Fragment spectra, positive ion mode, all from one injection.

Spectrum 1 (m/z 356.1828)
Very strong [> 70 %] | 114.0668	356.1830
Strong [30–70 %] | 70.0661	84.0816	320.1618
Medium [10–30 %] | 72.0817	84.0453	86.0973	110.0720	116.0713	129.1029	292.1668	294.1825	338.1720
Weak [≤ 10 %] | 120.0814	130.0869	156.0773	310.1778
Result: Main product ions: 320.1618 C16H22N3O4+, 114.0668 C4H8N3O+, 70.0661 C4H8N+. The ion is C16H26N3O6+. Confidence 0.98. Elutes at 8.8 min.

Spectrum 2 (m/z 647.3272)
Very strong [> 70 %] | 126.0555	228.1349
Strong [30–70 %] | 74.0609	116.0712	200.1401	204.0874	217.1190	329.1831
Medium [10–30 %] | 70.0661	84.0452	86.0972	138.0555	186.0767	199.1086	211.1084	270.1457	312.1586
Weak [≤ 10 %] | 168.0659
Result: Fragment formulas: 228.1349 C10H18N3O3+, 217.1190 C9H17N2O4+, 204.0874 C8H14NO5+, 200.1401 C9H18N3O2+, 126.0555 C6H8NO2+, 116.0712 C5H10NO2+. The ion is C27H47N6O12+. Class: Carboxylic acids and derivatives. Confidence 1.00. Elutes at 8.8 min.

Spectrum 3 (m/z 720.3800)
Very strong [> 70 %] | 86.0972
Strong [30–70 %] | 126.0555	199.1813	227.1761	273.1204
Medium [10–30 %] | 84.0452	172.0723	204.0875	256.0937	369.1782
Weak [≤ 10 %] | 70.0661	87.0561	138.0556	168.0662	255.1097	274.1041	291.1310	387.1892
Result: Assigned ions: 227.1761 C12H23N2O2+, 199.1813 C11H23N2O+, 126.0555 C6H8NO2+, 86.0972 C5H12N+. Ion C30H54N7O13+, likely [M+H]+ of C30H53N7O13; structure open. Class: Polypeptides. Confidence 0.93. Elutes at 8.9 min.

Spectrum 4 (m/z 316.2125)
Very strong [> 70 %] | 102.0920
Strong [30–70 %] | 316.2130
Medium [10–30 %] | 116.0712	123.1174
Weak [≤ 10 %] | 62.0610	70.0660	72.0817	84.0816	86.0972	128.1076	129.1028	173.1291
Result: Assigned ions: 123.1174 C9H15+, 116.0712 C5H10NO2+, 102.0920 C5H12NO+, 86.0972 C5H12N+, 84.0816 C5H10N+, 70.0660 C4H8N+. Ion C16H30NO5+, likely [M+H]+ of C16H29NO5; structure open. Class: Fatty Acyls. Confidence 0.96. Elutes at 9.1 min.
Structure candidates for C16H29NO5 [M+H]+, most likely first: COC(=O)CCC(=O)OCCN1C(C)(C)CC(O)CC1(C)C 10% | CC1(C)CC(OC(=O)CCCC(=O)O)CC(C)(C)N1CCO (in silico) 4% | COC(=O)CCC(=O)OC1CC(C)(C)N(CCO)C(C)(C)C1 (in silico) 4% | none of these 82%

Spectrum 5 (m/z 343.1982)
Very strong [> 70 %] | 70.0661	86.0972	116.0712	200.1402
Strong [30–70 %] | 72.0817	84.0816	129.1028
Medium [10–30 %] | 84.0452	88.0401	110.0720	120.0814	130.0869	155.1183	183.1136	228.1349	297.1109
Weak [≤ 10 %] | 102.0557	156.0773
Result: Fragments: 200.1402 C9H18N3O2+, 116.0712 C5H10NO2+, 86.0972 C5H12N+, 70.0661 C4H8N+. Ion C15H27N4O5+, likely [M+H]+ of C15H26N4O5; structure open. Class: Carboxylic acids and derivatives. Confidence 0.95. Elutes at 9.0 min.
Structure candidates for C15H26N4O5 [M+H]+, most likely first: Asn-Ile-Pro, CCC(C)C(NC(=O)C(N)CC(N)=O)C(=O)N1CCCC1C(=O)O 11% | Asn-Leu-Pro, CC(C)CC(NC(=O)C(N)CC(N)=O)C(=O)N1CCCC1C(=O)O 6% | none of these 83%

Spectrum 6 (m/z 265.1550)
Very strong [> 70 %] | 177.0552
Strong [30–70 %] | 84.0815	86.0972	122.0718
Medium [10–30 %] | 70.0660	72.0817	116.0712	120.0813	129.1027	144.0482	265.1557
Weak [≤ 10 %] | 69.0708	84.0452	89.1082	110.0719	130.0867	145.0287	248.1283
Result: Peaks explained: 177.0552 C10H9O3+, 86.0972 C5H12N+, 84.0815 C5H10N+, 70.0660 C4H8N+. Feruloylputrescine, COc1cc(C=CC(=O)NCCCCN)ccc1O or a close isomer (C14H20N2O3, [M+H]+). Class: Cinnamic acids and derivatives. Confidence 0.90. Elutes at 9.1 min.
Structure candidates for C14H20N2O3 [M+H]+, most likely first: Feruloylputrescine, COc1cc(C=CC(=O)NCCCCN)ccc1O 38% | COc1ccc(C=CC(=O)NCCCCN)cc1O 7% | none of these 55%

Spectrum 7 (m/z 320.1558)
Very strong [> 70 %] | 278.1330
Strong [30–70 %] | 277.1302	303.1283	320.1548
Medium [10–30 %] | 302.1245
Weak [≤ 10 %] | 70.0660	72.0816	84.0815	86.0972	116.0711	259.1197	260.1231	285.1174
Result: No annotation. Elutes at 9.0 min.

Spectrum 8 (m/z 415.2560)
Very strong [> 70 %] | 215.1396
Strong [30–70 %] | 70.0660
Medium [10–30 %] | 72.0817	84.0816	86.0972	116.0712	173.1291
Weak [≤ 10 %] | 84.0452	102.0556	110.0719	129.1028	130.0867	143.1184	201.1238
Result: Fragment formulas: 215.1396 C10H19N2O3+, 70.0660 C4H8N+. Ion C19H35N4O6+, likely [M+H]+ of C19H34N4O6; structure open. Class: Polypeptides. Confidence 0.97. Elutes at 9.1 min.
Structure candidates for C19H34N4O6 [M+H]+, most likely first: CCC(C)C(NC(=O)C(N)CO)C(=O)N1CCCC1C(=O)NC(C(=O)O)C(C)C (in silico) 8% | CC(C)CC(NC(=O)C(N)CO)C(=O)N1CCCC1C(=O)NC(C(=O)O)C(C)C (in silico) 4% | none of these 88%

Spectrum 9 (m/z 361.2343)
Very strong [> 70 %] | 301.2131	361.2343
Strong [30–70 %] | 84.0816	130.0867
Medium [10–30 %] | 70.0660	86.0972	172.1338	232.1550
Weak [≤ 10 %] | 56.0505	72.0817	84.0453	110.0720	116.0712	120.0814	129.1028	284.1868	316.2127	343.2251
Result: Assigned ions: 301.2131 C15H29N2O4+, 130.0867 C6H12NO2+, 84.0816 C5H10N+. Ion C17H33N2O6+, likely [M+H]+ of C17H32N2O6; structure open. Class: Carboxylic acids and derivatives. Confidence 0.91. Elutes at 9.0 min.

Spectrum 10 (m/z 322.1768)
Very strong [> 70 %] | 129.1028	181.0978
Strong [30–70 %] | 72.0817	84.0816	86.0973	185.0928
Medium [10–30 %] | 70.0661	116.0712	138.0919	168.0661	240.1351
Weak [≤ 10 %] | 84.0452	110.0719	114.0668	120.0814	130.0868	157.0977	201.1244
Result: Fragment formulas: 181.0978 C9H13N2O2+, 129.1028 C6H13N2O+. Ion formula probably C16H24N3O4+. Confidence 0.59. Elutes at 9.2 min.

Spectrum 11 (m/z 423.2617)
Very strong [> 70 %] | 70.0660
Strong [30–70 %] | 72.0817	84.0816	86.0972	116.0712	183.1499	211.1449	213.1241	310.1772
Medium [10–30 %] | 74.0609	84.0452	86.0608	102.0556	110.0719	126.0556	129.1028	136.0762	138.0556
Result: Main product ions: 310.1772 C15H24N3O4+, 213.1241 C10H17N2O3+, 183.1499 C10H19N2O+, 86.0972 C5H12N+, 72.0817 C4H10N+, 70.0660 C4H8N+. Ion C21H35N4O5+, likely [M+H]+ of C21H34N4O5; structure open. Class: Polypeptides. Confidence 0.94. Elutes at 8.9 min.
Structure candidates for C21H34N4O5 [M+H]+, most likely first: CC(C)CC(N)C(=O)N1CCCC1C(=O)N1CCCC1C(=O)N1CCCC1C(=O)O (in silico) 11% | CCC(C)C(N)C(=O)N1CCCC1C(=O)N1CCCC1C(=O)N1CCCC1C(=O)O (in silico) 8% | none of these 81%

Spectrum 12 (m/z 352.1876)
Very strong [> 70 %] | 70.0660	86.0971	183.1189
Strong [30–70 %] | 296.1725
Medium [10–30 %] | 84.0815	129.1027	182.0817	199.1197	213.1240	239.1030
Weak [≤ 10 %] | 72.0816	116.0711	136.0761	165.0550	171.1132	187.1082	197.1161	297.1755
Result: Peaks explained: 183.1189 C14H15+, 70.0660 C4H8N+. Ion C17H26N3O5+, likely [M+H]+ of C17H25N3O5; structure open. Confidence 1.00. Elutes at 9.2 min.

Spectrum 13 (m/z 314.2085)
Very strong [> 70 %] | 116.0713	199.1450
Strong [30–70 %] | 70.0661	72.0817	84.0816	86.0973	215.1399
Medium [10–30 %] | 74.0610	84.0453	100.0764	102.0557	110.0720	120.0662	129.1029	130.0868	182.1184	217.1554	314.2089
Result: Assigned ions: 199.1450 C10H19N2O2+, 116.0713 C5H10NO2+, 70.0661 C4H8N+. Ion C15H28N3O4+, likely [M+H]+ of C15H27N3O4; structure open. Confidence 0.99. Elutes at 8.8 min.

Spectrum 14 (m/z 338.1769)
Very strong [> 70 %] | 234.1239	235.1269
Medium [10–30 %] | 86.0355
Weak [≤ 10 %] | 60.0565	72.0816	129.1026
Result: No annotation. Elutes at 9.0 min.

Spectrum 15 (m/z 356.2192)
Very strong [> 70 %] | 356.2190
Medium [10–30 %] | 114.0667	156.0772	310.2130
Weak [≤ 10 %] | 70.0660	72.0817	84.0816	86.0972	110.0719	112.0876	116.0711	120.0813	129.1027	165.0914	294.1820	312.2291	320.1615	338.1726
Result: Ion formula probably C17H30N3O5+. This ion alone may not settle the call. Confidence 0.80. Elutes at 8.9 min.

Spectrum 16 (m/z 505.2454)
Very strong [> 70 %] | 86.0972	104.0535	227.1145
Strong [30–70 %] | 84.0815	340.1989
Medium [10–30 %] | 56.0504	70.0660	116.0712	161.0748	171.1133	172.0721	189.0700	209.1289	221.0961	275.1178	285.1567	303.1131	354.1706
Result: Fragment formulas: 104.0535 C4H10NS+, 86.0972 C5H12N+. Ion C20H37N6O7S+, likely [M+H]+ of C20H36N6O7S; structure open. Class: Polypeptides. Confidence 0.98. Elutes at 8.8 min.

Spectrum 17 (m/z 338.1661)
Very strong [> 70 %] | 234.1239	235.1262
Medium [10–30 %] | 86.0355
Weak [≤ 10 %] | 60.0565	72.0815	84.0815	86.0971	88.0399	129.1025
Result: No annotation. Elutes at 9.0 min.

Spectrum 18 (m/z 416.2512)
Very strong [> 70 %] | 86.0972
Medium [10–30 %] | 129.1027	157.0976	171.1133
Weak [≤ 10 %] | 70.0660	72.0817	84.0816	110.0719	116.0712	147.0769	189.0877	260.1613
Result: Fragment formulas: 129.1027 C6H13N2O+, 86.0972 C5H12N+. Ion C18H34N5O6+, likely [M+H]+ of C18H33N5O6; structure open. Confidence 0.97. Elutes at 9.2 min.

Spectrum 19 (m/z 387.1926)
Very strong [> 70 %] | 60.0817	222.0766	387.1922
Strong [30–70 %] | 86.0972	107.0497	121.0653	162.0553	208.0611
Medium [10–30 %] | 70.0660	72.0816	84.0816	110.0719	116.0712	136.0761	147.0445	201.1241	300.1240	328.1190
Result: Main product ions: 222.0766 C11H12NO4+, 107.0497 C7H7O+, 86.0972 C5H12N+, 60.0817 C3H10N+. Ion C21H27N2O5+, likely [M]+ of C21H27N2O5; structure open. Confidence 0.93. Elutes at 9.2 min.
Structure candidates for C21H27N2O5 [M]+, most likely first: C[N+](C)(C)C(Cc1ccc(O)cc1)C(=O)NC(Cc1ccc(O)cc1)C(=O)O (in silico) 22% | none of these 78%

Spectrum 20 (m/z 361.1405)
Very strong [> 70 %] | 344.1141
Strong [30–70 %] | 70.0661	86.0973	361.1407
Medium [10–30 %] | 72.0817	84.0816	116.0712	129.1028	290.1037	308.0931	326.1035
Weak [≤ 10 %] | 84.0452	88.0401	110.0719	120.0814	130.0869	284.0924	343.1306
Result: Fragment formulas: 344.1141 C18H18NO6+, 70.0661 C4H8N+. Ion formula probably C18H21N2O6+. Confidence 0.86. Elutes at 9.2 min.

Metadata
Species: Mus musculus
Instrument: Q-Exactive
Preparation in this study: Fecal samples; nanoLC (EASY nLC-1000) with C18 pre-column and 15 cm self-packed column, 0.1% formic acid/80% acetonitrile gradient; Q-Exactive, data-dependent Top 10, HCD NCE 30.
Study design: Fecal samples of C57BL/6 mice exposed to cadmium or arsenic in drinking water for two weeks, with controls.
Strain: C57BL/6
Medium: drinking water
Method: nanoLC Q-Exactive positive DDA
Time: 2 weeks exposure
Material: feces
Study: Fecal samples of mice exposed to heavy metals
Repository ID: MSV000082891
